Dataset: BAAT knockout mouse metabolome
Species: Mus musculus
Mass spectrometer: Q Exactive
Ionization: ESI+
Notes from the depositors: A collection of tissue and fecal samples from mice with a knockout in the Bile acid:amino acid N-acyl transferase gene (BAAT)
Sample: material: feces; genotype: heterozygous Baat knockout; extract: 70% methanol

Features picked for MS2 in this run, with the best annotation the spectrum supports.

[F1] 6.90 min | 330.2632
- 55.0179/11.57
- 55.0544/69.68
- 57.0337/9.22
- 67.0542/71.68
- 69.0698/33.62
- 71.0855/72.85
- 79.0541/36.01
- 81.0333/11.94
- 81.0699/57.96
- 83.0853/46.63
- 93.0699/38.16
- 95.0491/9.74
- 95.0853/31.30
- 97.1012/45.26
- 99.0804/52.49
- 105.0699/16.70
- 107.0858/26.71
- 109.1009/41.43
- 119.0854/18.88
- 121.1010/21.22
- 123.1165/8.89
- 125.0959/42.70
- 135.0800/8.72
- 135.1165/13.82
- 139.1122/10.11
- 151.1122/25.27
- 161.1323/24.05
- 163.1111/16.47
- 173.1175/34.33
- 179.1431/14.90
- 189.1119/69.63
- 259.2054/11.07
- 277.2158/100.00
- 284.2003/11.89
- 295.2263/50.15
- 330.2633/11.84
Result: C18H36NO4+; most likely C18H32O4 as [M+NH4]+. No structure assigned.

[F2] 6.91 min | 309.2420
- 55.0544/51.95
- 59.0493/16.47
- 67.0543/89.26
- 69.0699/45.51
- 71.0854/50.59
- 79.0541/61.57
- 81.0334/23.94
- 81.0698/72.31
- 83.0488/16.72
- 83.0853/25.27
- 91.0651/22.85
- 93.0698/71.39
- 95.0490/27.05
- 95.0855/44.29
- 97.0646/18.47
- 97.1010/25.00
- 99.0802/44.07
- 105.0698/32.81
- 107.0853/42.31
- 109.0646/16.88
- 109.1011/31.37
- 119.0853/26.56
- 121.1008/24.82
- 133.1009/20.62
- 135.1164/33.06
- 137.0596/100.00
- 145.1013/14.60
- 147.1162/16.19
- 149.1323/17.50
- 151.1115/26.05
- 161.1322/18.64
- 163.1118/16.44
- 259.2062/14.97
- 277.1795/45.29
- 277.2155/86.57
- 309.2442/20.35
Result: Assigned ions: 277.2155 C18H29O2+, 137.0596 C8H9O2+, 93.0698 C7H9+, 81.0698 C6H9+, 79.0541 C6H7+, 67.0543 C5H7+. Ion formula C19H33O3+; adduct and structure open.

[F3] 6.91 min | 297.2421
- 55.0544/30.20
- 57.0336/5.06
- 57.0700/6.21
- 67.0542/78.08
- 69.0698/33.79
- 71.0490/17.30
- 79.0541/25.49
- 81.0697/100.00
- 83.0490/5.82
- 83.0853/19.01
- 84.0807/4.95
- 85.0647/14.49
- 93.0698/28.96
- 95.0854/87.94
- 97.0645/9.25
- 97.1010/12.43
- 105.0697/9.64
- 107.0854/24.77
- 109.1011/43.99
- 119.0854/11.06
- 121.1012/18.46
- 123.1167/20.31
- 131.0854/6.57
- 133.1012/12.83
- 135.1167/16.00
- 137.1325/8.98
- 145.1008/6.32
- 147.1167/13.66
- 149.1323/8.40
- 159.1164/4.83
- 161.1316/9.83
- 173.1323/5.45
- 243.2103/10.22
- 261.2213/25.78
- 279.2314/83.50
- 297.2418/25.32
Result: Ion formula C18H33O3+; adduct and structure open.

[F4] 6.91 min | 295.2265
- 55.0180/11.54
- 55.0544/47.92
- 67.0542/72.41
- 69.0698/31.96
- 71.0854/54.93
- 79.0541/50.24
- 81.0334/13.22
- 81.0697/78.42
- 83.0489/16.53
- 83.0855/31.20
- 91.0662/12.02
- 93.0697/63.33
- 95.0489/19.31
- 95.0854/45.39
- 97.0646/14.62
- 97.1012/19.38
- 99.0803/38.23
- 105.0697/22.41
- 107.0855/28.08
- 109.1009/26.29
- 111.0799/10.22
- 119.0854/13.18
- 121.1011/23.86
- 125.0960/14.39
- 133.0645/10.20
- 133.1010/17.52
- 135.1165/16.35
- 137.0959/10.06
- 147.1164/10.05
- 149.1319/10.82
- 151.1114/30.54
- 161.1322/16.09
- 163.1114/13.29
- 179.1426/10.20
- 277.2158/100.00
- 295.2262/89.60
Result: Ion formula C18H31O3+; adduct and structure open.

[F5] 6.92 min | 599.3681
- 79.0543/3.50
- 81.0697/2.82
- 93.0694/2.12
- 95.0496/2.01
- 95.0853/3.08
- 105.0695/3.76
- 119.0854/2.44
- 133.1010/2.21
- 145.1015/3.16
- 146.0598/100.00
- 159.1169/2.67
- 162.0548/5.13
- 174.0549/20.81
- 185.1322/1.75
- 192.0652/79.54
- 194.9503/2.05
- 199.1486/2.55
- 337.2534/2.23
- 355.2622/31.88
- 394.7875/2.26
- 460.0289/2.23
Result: C34H51N2O7+; most likely C34H47NO7 as [M+NH4]+. No structure assigned. Likely class: Steroids and steroid derivatives.
Chance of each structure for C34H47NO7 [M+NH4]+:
- CC(CCC(=O)O)C1CCC2C3C(O)CC4CC(OC(=O)CC5C(=O)Nc6ccccc65)CCC4(C)C3CC(O)C12C (in silico), p=15%
- not listed, p=85%
